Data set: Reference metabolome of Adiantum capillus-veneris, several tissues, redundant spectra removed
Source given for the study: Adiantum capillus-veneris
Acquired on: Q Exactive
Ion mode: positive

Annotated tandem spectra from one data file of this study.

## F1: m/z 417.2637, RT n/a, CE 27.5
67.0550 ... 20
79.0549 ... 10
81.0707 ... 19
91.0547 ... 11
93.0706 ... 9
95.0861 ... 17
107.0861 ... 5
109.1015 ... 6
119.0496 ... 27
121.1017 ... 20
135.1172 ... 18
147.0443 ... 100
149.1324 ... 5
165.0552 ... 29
Ion formula C25H37O5+; adduct and structure open. (p = 1.00).
Annotated peaks: 165.0552: C9H9O3+; 149.1324: C11H17+; 147.0443: C9H7O2+; 135.1172: C10H15+; 121.1017: C9H13+; 119.0496: C8H7O+; 109.1015: C8H13+; 107.0861: C8H11+; 95.0861: C7H11+; 93.0706: C7H9+; 91.0547: C7H7+; 81.0707: C6H9+; 79.0549: C6H7+; 67.0550: C5H7+

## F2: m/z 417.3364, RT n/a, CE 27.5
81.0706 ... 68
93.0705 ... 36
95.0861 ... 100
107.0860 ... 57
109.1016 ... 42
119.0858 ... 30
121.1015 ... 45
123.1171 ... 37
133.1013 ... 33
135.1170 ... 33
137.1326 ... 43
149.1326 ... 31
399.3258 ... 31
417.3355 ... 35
Ion formula C27H45O3+; adduct and structure open. (p = 1.00).
Annotated peaks: 417.3355: C27H45O3+ (precursor); 399.3258: C27H43O2+ (loss of H2O); 149.1326: C11H17+; 137.1326: C10H17+; 135.1170: C10H15+; 133.1013: C10H13+; 123.1171: C9H15+; 121.1015: C9H13+; 119.0858: C9H11+; 109.1016: C8H13+; 107.0860: C8H11+; 95.0861: C7H11+; 93.0705: C7H9+; 81.0706: C6H9+

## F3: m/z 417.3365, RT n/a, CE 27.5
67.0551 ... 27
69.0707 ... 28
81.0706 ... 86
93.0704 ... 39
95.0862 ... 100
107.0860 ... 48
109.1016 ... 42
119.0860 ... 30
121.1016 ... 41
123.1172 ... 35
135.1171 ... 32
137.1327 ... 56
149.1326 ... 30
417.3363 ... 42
Ion formula C27H45O3+; adduct and structure open. (p = 1.00).
Annotated peaks: 417.3363: C27H45O3+ (precursor); 149.1326: C11H17+; 137.1327: C10H17+; 135.1171: C10H15+; 123.1172: C9H15+; 121.1016: C9H13+; 119.0860: C9H11+; 109.1016: C8H13+; 107.0860: C8H11+; 95.0862: C7H11+; 93.0704: C7H9+; 81.0706: C6H9+; 69.0707: C5H9+; 67.0551: C5H7+
Candidates for C27H44O3 [M+H]+, with the chance of each: Calcitriol, C=C1C(=CC=C2CCCC3(C)C2CCC3C(C)CCCC(C)(C)O)CC(O)CC1O, p=0.06; CC(C)CCCC(C)C1CCC2C3COC(=O)C4CC(=O)CCC4(C)C3CCC12C, p=0.05; C=C1CCC(O)C(O)C1=CC=C1CCCC2(C)C1CCC2C(C)CCCC(C)(C)O, p=0.04; not listed, p=0.85

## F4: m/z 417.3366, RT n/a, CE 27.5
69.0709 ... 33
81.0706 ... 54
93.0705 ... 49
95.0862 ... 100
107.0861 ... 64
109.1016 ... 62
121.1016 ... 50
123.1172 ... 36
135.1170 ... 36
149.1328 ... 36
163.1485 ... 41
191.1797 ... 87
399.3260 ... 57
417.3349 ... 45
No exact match. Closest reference: ChenoDeoxyCholic acid, CC(CCC(=O)O)C1CCC2C3C(O)CC4CC(O)CCC4(C)C3CCC12C ([M+H-H2O]+ 375.2894), shifted by +42.0470 (+C3H6). That gives C27H45O3+. The formula is firmer than the structure.
Annotated peaks: 417.3349: C27H45O3+ (precursor); 399.3260: C27H43O2+ (loss of H2O); 191.1797: C14H23+; 163.1485: C12H19+; 149.1328: C11H17+; 135.1170: C10H15+; 123.1172: C9H15+; 121.1016: C9H13+; 109.1016: C8H13+; 107.0861: C8H11+; 95.0862: C7H11+; 93.0705: C7H9+; 81.0706: C6H9+; 69.0709: C5H9+

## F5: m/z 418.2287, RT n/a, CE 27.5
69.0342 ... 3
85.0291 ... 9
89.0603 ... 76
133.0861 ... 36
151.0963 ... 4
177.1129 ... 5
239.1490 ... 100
C16H36NO11+; most likely C16H32O11 as [M+NH4]+. No structure assigned. Likely class: Organooxygen compounds. (p = 1.00).
Annotated peaks: 239.1490: C10H23O6+ (loss of C6H13NO5); 177.1129: C8H17O4+; 151.0963: C6H15O4+; 133.0861: C6H13O3+; 89.0603: C4H9O2+; 85.0291: C4H5O2+
Candidates for C16H32O11 [M+NH4]+, with the chance of each: OCCOCCOCCOCCOCCOC1OC(CO)C(O)C(O)C1O (in silico), p=0.20; not listed, p=0.80

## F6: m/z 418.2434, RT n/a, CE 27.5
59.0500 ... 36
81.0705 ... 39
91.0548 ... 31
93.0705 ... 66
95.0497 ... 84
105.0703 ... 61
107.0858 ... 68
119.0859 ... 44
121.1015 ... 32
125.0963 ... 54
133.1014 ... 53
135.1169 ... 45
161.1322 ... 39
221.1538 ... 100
C20H36NO8+; most likely C20H32O8 as [M+NH4]+. No structure assigned. (p = 0.98).
Annotated peaks: 221.1538: C14H21O2+ (loss of C6H15NO6); 161.1322: C12H17+; 135.1169: C10H15+; 133.1014: C10H13+; 125.0963: C8H13O+; 121.1015: C9H13+; 119.0859: C9H11+; 107.0858: C8H11+; 105.0703: C8H9+; 95.0497: C6H7O+; 93.0705: C7H9+; 91.0548: C7H7+; 81.0705: C6H9+; 59.0500: C3H7O+

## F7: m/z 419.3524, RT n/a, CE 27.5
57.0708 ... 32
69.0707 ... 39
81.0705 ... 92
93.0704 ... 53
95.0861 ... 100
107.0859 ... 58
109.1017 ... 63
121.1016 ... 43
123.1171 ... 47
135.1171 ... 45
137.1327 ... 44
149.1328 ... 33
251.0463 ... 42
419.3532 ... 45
Ion formula C27H47O3+; adduct and structure open. (p = 1.00).
Annotated peaks: 419.3532: C27H47O3+ (precursor); 149.1328: C11H17+; 137.1327: C10H17+; 135.1171: C10H15+; 123.1171: C9H15+; 121.1016: C9H13+; 109.1017: C8H13+; 107.0859: C8H11+; 95.0861: C7H11+; 93.0704: C7H9+; 81.0705: C6H9+; 69.0707: C5H9+; 57.0708: C4H9+

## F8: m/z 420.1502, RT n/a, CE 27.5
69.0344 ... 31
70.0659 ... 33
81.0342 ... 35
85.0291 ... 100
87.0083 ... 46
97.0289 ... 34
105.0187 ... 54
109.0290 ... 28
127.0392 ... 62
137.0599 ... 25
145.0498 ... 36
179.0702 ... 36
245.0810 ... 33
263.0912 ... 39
Ion formula C17H26NO11+; adduct and structure open. (p = 1.00).
Annotated peaks: 263.0912: C14H15O5+ (loss of C3H11NO6); 245.0810: C14H13O4+ (loss of C3H13NO7); 179.0702: C10H11O3+; 145.0498: C6H9O4+; 137.0599: C8H9O2+; 127.0392: C6H7O3+; 109.0290: C6H5O2+; 105.0187: C3H5O4+; 97.0289: C5H5O2+; 87.0083: C3H3O3+; 85.0291: C4H5O2+; 81.0342: C5H5O+; 69.0344: C4H5O+

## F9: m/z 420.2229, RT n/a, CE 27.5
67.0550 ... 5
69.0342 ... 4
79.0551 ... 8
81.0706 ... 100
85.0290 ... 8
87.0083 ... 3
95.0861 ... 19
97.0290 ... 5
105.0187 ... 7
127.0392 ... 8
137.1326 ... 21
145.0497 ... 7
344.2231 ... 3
C19H34NO9+; most likely C19H30O9 as [M+NH4]+. No structure assigned. (p = 0.97).
Annotated peaks: 145.0497: C6H9O4+; 137.1326: C10H17+; 127.0392: C6H7O3+; 105.0187: C3H5O4+; 97.0290: C5H5O2+; 95.0861: C7H11+; 85.0290: C4H5O2+; 81.0706: C6H9+; 79.0551: C6H7+; 69.0342: C4H5O+; 67.0550: C5H7+
Candidates for C19H30O9 [M+NH4]+, with the chance of each: C=CC(C)(CCC=C(C)C)OC1OC(COC(=O)CC(=O)O)C(O)C(O)C1O, p=0.44; CC(C)=CCCC(C)=CCOC1OC(COC(=O)CC(=O)O)C(O)C(O)C1O, p=0.33; not listed, p=0.23

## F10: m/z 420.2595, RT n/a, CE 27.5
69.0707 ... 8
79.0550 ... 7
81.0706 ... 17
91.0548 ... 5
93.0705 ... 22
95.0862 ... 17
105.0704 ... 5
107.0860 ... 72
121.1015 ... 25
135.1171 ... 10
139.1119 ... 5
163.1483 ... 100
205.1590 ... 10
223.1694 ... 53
Level 3: related to the [M+NH4]+ ion of 2-[2-[(Z)-pent-2-enyl]-3-[3,4,5-trihydroxy-6-(hydroxymethyl)oxan-2-yl]oxycyclopentyl]acetic acid, CCC=CCC1C(CC(=O)O)CCC1OC1OC(CO)C(O)C(O)C1O, with +C2H4 (+28.0313 Da). Formula C20H34O8, [M+NH4]+. Treat the relationship as a lead only.
Annotated peaks: 223.1694: C14H23O2+ (loss of C6H15NO6); 205.1590: C14H21O+; 163.1483: C12H19+; 135.1171: C10H15+; 121.1015: C9H13+; 107.0860: C8H11+; 105.0704: C8H9+; 95.0862: C7H11+; 93.0705: C7H9+; 91.0548: C7H7+; 81.0706: C6H9+; 79.0550: C6H7+; 69.0707: C5H9+

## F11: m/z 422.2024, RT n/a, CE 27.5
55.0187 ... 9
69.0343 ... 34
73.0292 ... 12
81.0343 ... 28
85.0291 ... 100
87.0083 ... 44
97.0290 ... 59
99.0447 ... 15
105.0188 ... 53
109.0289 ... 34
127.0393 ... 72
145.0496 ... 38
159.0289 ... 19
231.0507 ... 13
C18H32NO10+; most likely C18H28O10 as [M+NH4]+. No structure assigned. (p = 0.96).
Annotated peaks: 231.0507: C9H11O7+ (loss of C9H21NO3); 159.0289: C6H7O5+; 145.0496: C6H9O4+; 127.0393: C6H7O3+; 109.0289: C6H5O2+; 105.0188: C3H5O4+; 99.0447: C5H7O2+; 97.0290: C5H5O2+; 87.0083: C3H3O3+; 85.0291: C4H5O2+; 81.0343: C5H5O+; 73.0292: C3H5O2+; 69.0343: C4H5O+; 55.0187: C3H3O+

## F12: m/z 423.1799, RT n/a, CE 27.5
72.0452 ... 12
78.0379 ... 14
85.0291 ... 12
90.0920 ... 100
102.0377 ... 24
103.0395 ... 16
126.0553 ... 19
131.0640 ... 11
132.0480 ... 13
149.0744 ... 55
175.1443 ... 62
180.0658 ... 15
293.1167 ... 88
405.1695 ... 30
C17H31N2O8S+; most likely C17H30N2O8S as [M+H]+. No structure assigned. (p = 0.93).
Annotated peaks: 405.1695: C17H29N2O7S+ (loss of H2O); 293.1167: C11H21N2O5S+ (loss of C6H10O3); 180.0658: C9H10NO3+; 175.1443: C8H19N2O2+; 149.0744: C5H13N2OS+; 132.0480: C5H10NOS+; 131.0640: C5H11N2S+; 126.0553: C6H8NO2+; 103.0395: C4H7O3+; 102.0377: C4H8NS+; 90.0920: C4H12NO+; 85.0291: C4H5O2+; 78.0379: C2H8NS+; 72.0452: C3H6NO+
Candidates for C17H30N2O8S [M+H]+, with the chance of each: CC(C)(CO)C(O)C(=O)NCCC(=O)NCCSC(=O)CC(O)CCC(=O)O, p=0.11; CC(O)(CC(=O)O)CC(=O)SCCNC(=O)CCNC(=O)C(O)C(C)(C)CO (in silico), p=0.05; not listed, p=0.84

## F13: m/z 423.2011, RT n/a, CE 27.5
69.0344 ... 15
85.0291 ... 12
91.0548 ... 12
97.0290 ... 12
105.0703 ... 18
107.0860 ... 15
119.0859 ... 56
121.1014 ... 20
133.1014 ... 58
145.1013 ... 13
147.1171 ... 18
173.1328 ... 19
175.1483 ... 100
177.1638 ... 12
Ion formula C22H31O8+; adduct and structure open. (p = 0.97).
Annotated peaks: 177.1638: C13H21+; 175.1483: C13H19+; 173.1328: C13H17+; 147.1171: C11H15+; 145.1013: C11H13+; 133.1014: C10H13+; 121.1014: C9H13+; 119.0859: C9H11+; 107.0860: C8H11+; 105.0703: C8H9+; 97.0290: C5H5O2+; 91.0548: C7H7+; 85.0291: C4H5O2+; 69.0344: C4H5O+

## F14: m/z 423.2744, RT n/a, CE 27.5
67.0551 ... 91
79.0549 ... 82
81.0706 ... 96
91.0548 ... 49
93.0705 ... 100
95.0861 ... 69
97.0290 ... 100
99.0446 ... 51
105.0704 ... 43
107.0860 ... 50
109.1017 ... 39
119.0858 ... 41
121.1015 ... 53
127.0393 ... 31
Ion formula C24H39O6+; adduct and structure open. (p = 0.98).
Annotated peaks: 127.0393: C6H7O3+; 121.1015: C9H13+; 119.0858: C9H11+; 109.1017: C8H13+; 107.0860: C8H11+; 105.0704: C8H9+; 99.0446: C5H7O2+; 97.0290: C5H5O2+; 95.0861: C7H11+; 93.0705: C7H9+; 91.0548: C7H7+; 81.0706: C6H9+; 79.0549: C6H7+; 67.0551: C5H7+

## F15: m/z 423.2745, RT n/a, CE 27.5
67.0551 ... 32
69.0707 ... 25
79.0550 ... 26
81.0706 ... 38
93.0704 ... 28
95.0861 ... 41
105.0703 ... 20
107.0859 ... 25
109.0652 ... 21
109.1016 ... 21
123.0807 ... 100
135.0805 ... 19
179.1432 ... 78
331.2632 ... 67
Ion formula C24H39O6+; adduct and structure open. (p = 0.93).
Annotated peaks: 331.2632: C22H35O2+ (loss of C2H4O4); 179.1432: C12H19O+; 135.0805: C9H11O+; 123.0807: C8H11O+; 109.1016: C8H13+; 109.0652: C7H9O+; 107.0859: C8H11+; 105.0703: C8H9+; 95.0861: C7H11+; 93.0704: C7H9+; 81.0706: C6H9+; 79.0550: C6H7+; 69.0707: C5H9+; 67.0551: C5H7+

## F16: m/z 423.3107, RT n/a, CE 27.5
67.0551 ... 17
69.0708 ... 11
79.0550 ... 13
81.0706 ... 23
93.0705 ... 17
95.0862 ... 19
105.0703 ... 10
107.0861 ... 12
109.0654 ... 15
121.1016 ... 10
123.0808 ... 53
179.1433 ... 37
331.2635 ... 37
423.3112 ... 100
C25H43O5+; most likely C25H42O5 as [M+H]+. No structure assigned. (p = 0.82).
Annotated peaks: 423.3112: C25H43O5+ (precursor); 331.2635: C22H35O2+ (loss of C3H8O3); 179.1433: C12H19O+; 123.0808: C8H11O+; 121.1016: C9H13+; 109.0654: C7H9O+; 107.0861: C8H11+; 105.0703: C8H9+; 95.0862: C7H11+; 93.0705: C7H9+; 81.0706: C6H9+; 79.0550: C6H7+; 69.0708: C5H9+; 67.0551: C5H7+
Candidates for C25H42O5 [M+H]+, with the chance of each: CCCCCc1oc(C=CCCCCCCCCC(=O)OCC(O)CO)c(C)c1C (in silico), p=0.16; not listed, p=0.84

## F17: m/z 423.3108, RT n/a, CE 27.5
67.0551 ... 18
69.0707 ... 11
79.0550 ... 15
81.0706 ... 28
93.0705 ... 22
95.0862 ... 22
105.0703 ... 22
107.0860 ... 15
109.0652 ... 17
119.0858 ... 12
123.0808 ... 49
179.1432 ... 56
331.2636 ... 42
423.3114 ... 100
C25H43O5+; most likely C25H42O5 as [M+H]+. No structure assigned. (p = 0.82).
Annotated peaks: 423.3114: C25H43O5+ (precursor); 331.2636: C22H35O2+ (loss of C3H8O3); 179.1432: C12H19O+; 123.0808: C8H11O+; 119.0858: C9H11+; 109.0652: C7H9O+; 107.0860: C8H11+; 105.0703: C8H9+; 95.0862: C7H11+; 93.0705: C7H9+; 81.0706: C6H9+; 79.0550: C6H7+; 69.0707: C5H9+; 67.0551: C5H7+
Candidates for C25H42O5 [M+H]+, with the chance of each: CCCCCc1oc(C=CCCCCCCCCC(=O)OCC(O)CO)c(C)c1C (in silico), p=0.16; not listed, p=0.84

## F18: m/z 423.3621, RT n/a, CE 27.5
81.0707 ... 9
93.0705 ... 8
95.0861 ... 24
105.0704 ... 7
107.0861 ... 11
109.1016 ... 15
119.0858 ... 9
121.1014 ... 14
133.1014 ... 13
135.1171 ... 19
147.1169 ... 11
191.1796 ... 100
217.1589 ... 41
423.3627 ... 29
Ion formula C30H47O+; adduct and structure open. Likely class: Prenol lipids. (p = 0.99).
Annotated peaks: 423.3627: C30H47O+ (precursor); 217.1589: C15H21O+; 191.1796: C14H23+; 147.1169: C11H15+; 135.1171: C10H15+; 133.1014: C10H13+; 121.1014: C9H13+; 119.0858: C9H11+; 109.1016: C8H13+; 107.0861: C8H11+; 105.0704: C8H9+; 95.0861: C7H11+; 93.0705: C7H9+; 81.0707: C6H9+

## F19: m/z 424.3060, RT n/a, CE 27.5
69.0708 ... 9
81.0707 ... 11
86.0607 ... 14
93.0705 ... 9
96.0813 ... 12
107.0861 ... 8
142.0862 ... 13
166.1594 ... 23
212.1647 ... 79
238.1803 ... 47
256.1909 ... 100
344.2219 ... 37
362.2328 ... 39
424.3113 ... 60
No annotation.

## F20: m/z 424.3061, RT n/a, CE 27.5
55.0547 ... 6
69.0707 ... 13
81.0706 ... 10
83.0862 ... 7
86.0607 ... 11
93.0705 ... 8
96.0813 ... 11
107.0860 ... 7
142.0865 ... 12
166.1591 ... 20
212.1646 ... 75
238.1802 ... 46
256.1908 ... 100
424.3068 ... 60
Ion formula probably C24H42NO5+. (p = 0.81).
Annotated peaks: 424.3068: C24H42NO5+ (precursor); 256.1908: C14H26NO3+ (loss of C10H16O2); 238.1802: C14H24NO2+ (loss of C10H18O3); 212.1646: C12H22NO2+; 166.1591: C11H20N+; 142.0865: C7H12NO2+; 107.0860: C8H11+; 96.0813: C6H10N+; 93.0705: C7H9+; 86.0607: C4H8NO+; 83.0862: C6H11+; 81.0706: C6H9+; 69.0707: C5H9+; 55.0547: C4H7+

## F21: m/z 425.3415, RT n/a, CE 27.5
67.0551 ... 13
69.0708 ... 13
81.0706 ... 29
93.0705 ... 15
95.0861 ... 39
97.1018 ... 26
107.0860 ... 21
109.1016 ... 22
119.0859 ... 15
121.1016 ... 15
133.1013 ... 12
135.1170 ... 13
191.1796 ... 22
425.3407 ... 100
Ion formula C29H45O2+; adduct and structure open. (p = 0.90).
Annotated peaks: 425.3407: C29H45O2+ (precursor); 191.1796: C14H23+; 135.1170: C10H15+; 133.1013: C10H13+; 121.1016: C9H13+; 119.0859: C9H11+; 109.1016: C8H13+; 107.0860: C8H11+; 97.1018: C7H13+; 95.0861: C7H11+; 93.0705: C7H9+; 81.0706: C6H9+; 69.0708: C5H9+; 67.0551: C5H7+

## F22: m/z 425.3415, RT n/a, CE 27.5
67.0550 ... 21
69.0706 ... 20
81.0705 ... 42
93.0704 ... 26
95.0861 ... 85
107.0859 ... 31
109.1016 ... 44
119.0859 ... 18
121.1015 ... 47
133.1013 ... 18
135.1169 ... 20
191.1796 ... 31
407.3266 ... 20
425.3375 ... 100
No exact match. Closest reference: Ursolic acid, CC1CCC2(C(=O)O)CCC3(C)C(=CCC4C5(C)CCC(O)C(C)(C)C5CCC43C)C2C1C ([M+H-H2O]+ 439.3571), shifted by -14.0157 (-CH2). Ion formula C29H45O2+. The scaffold is a hypothesis.
Annotated peaks: 425.3375: C29H45O2+ (precursor); 191.1796: C14H23+; 135.1169: C10H15+; 133.1013: C10H13+; 121.1015: C9H13+; 119.0859: C9H11+; 109.1016: C8H13+; 107.0859: C8H11+; 95.0861: C7H11+; 93.0704: C7H9+; 81.0705: C6H9+; 69.0706: C5H9+; 67.0550: C5H7+

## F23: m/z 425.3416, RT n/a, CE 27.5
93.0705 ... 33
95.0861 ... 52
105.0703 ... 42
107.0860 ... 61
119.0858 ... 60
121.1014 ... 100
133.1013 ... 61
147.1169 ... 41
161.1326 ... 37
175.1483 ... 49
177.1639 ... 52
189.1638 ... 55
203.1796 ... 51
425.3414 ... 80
Level 3: related to the [M+H-H2O]+ ion of Ursolic acid, CC1CCC2(C(=O)O)CCC3(C)C(=CCC4C5(C)CCC(O)C(C)(C)C5CCC43C)C2C1C, with -CH2 (-14.0157 Da). Ion formula C29H45O2+.
Annotated peaks: 425.3414: C29H45O2+ (precursor); 203.1796: C15H23+; 189.1638: C14H21+; 177.1639: C13H21+; 175.1483: C13H19+; 161.1326: C12H17+; 147.1169: C11H15+; 133.1013: C10H13+; 121.1014: C9H13+; 119.0858: C9H11+; 107.0860: C8H11+; 105.0703: C8H9+; 95.0861: C7H11+; 93.0705: C7H9+

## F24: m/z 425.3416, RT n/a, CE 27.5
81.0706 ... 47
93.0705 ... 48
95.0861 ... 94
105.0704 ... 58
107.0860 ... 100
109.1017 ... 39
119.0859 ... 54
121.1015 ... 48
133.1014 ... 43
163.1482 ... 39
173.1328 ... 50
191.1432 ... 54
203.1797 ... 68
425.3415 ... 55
Ion formula C29H45O2+; adduct and structure open. Likely class: Prenol lipids. (p = 0.99).
Annotated peaks: 425.3415: C29H45O2+ (precursor); 203.1797: C15H23+; 191.1432: C13H19O+; 173.1328: C13H17+; 163.1482: C12H19+; 133.1014: C10H13+; 121.1015: C9H13+; 119.0859: C9H11+; 109.1017: C8H13+; 107.0860: C8H11+; 105.0704: C8H9+; 95.0861: C7H11+; 93.0705: C7H9+; 81.0706: C6H9+

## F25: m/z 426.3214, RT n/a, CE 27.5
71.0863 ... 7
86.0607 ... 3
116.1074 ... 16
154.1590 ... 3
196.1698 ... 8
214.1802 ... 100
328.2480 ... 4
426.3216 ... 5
Ion formula probably C24H44NO5+. (p = 0.78).
Annotated peaks: 426.3216: C24H44NO5+ (precursor); 214.1802: C12H24NO2+; 196.1698: C12H22NO+; 116.1074: C6H14NO+; 71.0863: C5H11+

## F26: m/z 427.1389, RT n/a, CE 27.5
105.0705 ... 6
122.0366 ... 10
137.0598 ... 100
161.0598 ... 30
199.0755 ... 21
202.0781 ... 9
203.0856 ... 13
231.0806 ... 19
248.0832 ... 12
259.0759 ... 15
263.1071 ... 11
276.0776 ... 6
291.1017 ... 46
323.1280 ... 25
Ion formula C23H23O8+; adduct and structure open. (p = 0.93).
Annotated peaks: 323.1280: C20H19O4+ (loss of C3H4O4); 291.1017: C19H15O3+ (loss of C4H8O5); 263.1071: C18H15O2+ (loss of C5H8O6); 259.0759: C18H11O2+ (loss of C5H12O6); 248.0832: C17H12O2+•; 231.0806: C17H11O+ (loss of C6H12O7); 203.0856: C16H11+; 199.0755: C13H11O2+; 161.0598: C10H9O2+; 137.0598: C8H9O2+; 122.0366: C7H6O2+•; 105.0705: C8H9+

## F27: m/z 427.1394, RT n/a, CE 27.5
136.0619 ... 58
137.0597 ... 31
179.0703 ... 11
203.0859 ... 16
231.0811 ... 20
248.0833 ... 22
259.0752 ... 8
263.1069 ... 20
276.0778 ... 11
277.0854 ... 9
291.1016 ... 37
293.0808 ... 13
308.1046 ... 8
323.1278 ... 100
Ion formula C23H23O8+; adduct and structure open. (p = 0.93).
Annotated peaks: 323.1278: C20H19O4+ (loss of C3H4O4); 293.0808: C18H13O4+ (loss of C5H10O4); 291.1016: C19H15O3+ (loss of C4H8O5); 276.0778: C18H12O3+•; 263.1069: C18H15O2+ (loss of C5H8O6); 259.0752: C18H11O2+ (loss of C5H12O6); 248.0833: C17H12O2+•; 231.0811: C17H11O+ (loss of C6H12O7); 203.0859: C16H11+; 179.0703: C10H11O3+; 137.0597: C8H9O2+

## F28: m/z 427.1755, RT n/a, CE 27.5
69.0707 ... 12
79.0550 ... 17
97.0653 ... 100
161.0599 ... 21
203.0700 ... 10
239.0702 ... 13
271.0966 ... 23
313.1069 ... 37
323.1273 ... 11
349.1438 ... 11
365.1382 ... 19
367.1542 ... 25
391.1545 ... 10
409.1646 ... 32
Ion formula probably C24H27O7+. (p = 0.83).
Annotated peaks: 409.1646: C24H25O6+ (loss of H2O); 391.1545: C24H23O5+ (loss of 2 H2O); 367.1542: C22H23O5+ (loss of C2H4O2); 365.1382: C22H21O5+ (loss of C2H6O2); 349.1438: C22H21O4+ (loss of C2H6O3); 313.1069: C18H17O5+ (loss of C6H10O2); 271.0966: C16H15O4+ (loss of C8H12O3); 239.0702: C15H11O3+ (loss of C9H16O4); 203.0700: C12H11O3+; 161.0599: C10H9O2+; 97.0653: C6H9O+; 79.0550: C6H7+; 69.0707: C5H9+

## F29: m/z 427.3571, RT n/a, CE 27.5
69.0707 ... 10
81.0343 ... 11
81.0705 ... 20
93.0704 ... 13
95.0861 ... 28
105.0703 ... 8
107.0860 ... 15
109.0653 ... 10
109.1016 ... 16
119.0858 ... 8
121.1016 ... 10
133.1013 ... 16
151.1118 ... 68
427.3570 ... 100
Ion formula C29H47O2+; adduct and structure open. Likely class: Prenol lipids. (p = 0.99).
Annotated peaks: 427.3570: C29H47O2+ (precursor); 151.1118: C10H15O+; 133.1013: C10H13+; 121.1016: C9H13+; 119.0858: C9H11+; 109.1016: C8H13+; 109.0653: C7H9O+; 107.0860: C8H11+; 105.0703: C8H9+; 95.0861: C7H11+; 93.0704: C7H9+; 81.0705: C6H9+; 81.0343: C5H5O+; 69.0707: C5H9+

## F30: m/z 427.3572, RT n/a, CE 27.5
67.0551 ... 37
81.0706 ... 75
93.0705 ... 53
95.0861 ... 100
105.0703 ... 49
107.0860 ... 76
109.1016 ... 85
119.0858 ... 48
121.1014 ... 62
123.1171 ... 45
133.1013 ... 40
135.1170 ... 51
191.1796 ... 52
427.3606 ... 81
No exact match. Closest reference: Allobetulin, CC1(C)CCC23CCC4(C)C(CCC5C6(C)CCC(O)C(C)(C)C6CCC54C)C2C1OC3 ([M+H-H2O]+ 425.3778), shifted by +1.9793 (+O -CH2). Ion formula C29H47O2+.
Annotated peaks: 427.3606: C29H47O2+ (precursor); 191.1796: C14H23+; 135.1170: C10H15+; 133.1013: C10H13+; 123.1171: C9H15+; 121.1014: C9H13+; 119.0858: C9H11+; 109.1016: C8H13+; 107.0860: C8H11+; 105.0703: C8H9+; 95.0861: C7H11+; 93.0705: C7H9+; 81.0706: C6H9+; 67.0551: C5H7+

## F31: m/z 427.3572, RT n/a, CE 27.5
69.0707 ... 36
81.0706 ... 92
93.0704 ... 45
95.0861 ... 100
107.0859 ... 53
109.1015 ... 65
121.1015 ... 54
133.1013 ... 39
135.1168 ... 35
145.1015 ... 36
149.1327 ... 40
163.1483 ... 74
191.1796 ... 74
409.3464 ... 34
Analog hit: Allobetulin | CC1(C)CCC23CCC4(C)C(CCC5C6(C)CCC(O)C(C)(C)C6CCC54C)C2C1OC3 | [M+H-H2O]+ | delta +1.9793 | +O -CH2. Ion formula C29H47O2+.
Annotated peaks: 409.3464: C29H45O+ (loss of H2O); 191.1796: C14H23+; 163.1483: C12H19+; 149.1327: C11H17+; 145.1015: C11H13+; 135.1168: C10H15+; 133.1013: C10H13+; 121.1015: C9H13+; 109.1015: C8H13+; 107.0859: C8H11+; 95.0861: C7H11+; 93.0704: C7H9+; 81.0706: C6H9+; 69.0707: C5H9+

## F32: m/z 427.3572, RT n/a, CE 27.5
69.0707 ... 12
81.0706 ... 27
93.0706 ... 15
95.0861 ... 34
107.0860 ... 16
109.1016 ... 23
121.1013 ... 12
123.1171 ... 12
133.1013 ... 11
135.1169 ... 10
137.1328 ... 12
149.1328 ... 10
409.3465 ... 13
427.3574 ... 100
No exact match. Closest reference: Protopanaxadiol, CC(C)=CCCC(C)(O)C1CCC2(C)C1C(O)CC1C3(C)CCC(O)C(C)(C)C3CCC12C ([M+H-2H2O]+ 425.3778), shifted by +1.9793 (+O -CH2). Ion formula C29H47O2+. The scaffold is a hypothesis.
Annotated peaks: 427.3574: C29H47O2+ (precursor); 149.1328: C11H17+; 137.1328: C10H17+; 135.1169: C10H15+; 133.1013: C10H13+; 123.1171: C9H15+; 121.1013: C9H13+; 109.1016: C8H13+; 107.0860: C8H11+; 95.0861: C7H11+; 93.0706: C7H9+; 81.0706: C6H9+; 69.0707: C5H9+

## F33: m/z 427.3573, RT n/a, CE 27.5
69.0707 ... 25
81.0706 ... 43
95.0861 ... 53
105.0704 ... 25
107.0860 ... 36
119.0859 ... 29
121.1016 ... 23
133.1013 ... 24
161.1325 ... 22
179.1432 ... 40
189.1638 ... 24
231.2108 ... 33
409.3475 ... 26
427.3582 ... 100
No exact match. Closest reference: Dipterocarpol, CC(C)=CCCC(C)(O)C1CCC2(C)C1CCC1C3(C)CCC(=O)C(C)(C)C3CCC12C ([M+H-H2O]+ 425.3778), shifted by +1.9793 (+O -CH2). Ion formula C29H47O2+. The scaffold is a hypothesis.
Annotated peaks: 427.3582: C29H47O2+ (precursor); 409.3475: C29H45O+ (loss of H2O); 189.1638: C14H21+; 179.1432: C12H19O+; 161.1325: C12H17+; 133.1013: C10H13+; 121.1016: C9H13+; 119.0859: C9H11+; 107.0860: C8H11+; 105.0704: C8H9+; 95.0861: C7H11+; 81.0706: C6H9+; 69.0707: C5H9+
